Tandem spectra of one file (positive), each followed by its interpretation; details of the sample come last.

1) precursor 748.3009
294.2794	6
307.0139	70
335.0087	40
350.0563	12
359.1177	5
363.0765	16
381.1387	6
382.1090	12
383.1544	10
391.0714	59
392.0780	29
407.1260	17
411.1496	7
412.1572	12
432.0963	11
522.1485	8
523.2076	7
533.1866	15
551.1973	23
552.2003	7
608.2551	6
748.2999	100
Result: Not annotated. Retention 6.0 min.

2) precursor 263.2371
57.0702	12	C4H9+
67.0544	45	C5H7+
81.0699	74	C6H9+
83.0855	15	C6H11+
93.0699	15	C7H9+
95.0855	74	C7H11+
107.0855	13	C8H11+
109.1012	52	C8H13+
121.1012	21
123.1168	28	C9H15+
133.1012	17	C10H13+
135.1169	12	C10H15+
137.1325	12	C10H17+
147.1169	14	C11H15+
149.1325	13	C11H17+
151.1481	13	C11H19+
161.1325	15	C12H17+
163.1481	13	C12H19+
165.1638	14	C12H21+
175.1481	12	C13H19+
245.2264	47	C18H29+
263.2370	100	precursor
Result: The ion is C18H31O+. Retention 6.0 min.

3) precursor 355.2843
67.0544	54	C5H7+
69.0700	35	C5H9+
81.0699	99	C6H9+
83.0856	40	C6H11+
93.0699	22	C7H9+
95.0856	98	C7H11+
97.1012	31	C7H13+
107.0856	25	C8H11+
109.1012	68	C8H13+
121.1012	40
123.1168	43	C9H15+
133.1013	29	C10H13+
135.1169	28	C10H15+
137.1326	20	C10H17+
147.1169	24	C11H15+
149.1326	27	C11H17+
161.1325	29	C12H17+
163.1481	28	C12H19+
175.1482	22	C13H19+
245.2265	87	C18H29+
263.2371	100	C18H31O+
337.2737	66	C21H37O3+
Result: The ion is C21H39O4+. Retention 6.0 min.

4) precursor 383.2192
177.0523	26	C8H10NaO3+
178.0556	1
193.0470	1
194.0813	1
218.0799	1
228.1442	1
229.1564	4	C14H22NaO+
243.1718	2	C15H24NaO+
323.1978	1
365.2090	2	C22H30NaO3+
383.2191	100	precursor
Result: Ion C22H32NaO4+, likely [M+Na]+ of C22H32O4; structure open. Retention 6.0 min.

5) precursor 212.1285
57.0338	6	C3H5O+
57.0702	26	C4H9+
81.0336	3	C5H5O+
81.0700	3	C6H9+
85.0649	4	C5H9O+
124.0394	3	C6H6NO2+
128.0343	3	C5H6NO3+
138.0551	3	C7H8NO2+
139.0391	7	C7H7O3+
139.0754	7	C8H11O2+
140.0342	8	C6H6NO3+
149.0962	4	C10H13O+
153.0547	6	C8H9O3+
153.0911	4	C9H13O2+
155.0534	3
156.0657	8	C7H10NO3+
157.0497	4
167.1068	20	C10H15O2+
170.0814	14	C8H12NO3+
194.1176	21	C11H16NO2+
195.1017	10	C11H15O3+
212.1284	100	precursor
Result: The ion is C11H18NO3+. Retention 6.0 min.

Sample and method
Sample origin: Alternaria
Instrument: Q Exactive
Study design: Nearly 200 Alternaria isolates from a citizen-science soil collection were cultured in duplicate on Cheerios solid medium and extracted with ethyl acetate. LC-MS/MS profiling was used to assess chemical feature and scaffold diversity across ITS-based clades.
Time: 3 weeks
Extract: ethyl acetate
Method: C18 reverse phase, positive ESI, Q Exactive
Material: fungal culture extract
Data set: Chemical and Genetic Fungal Diversity
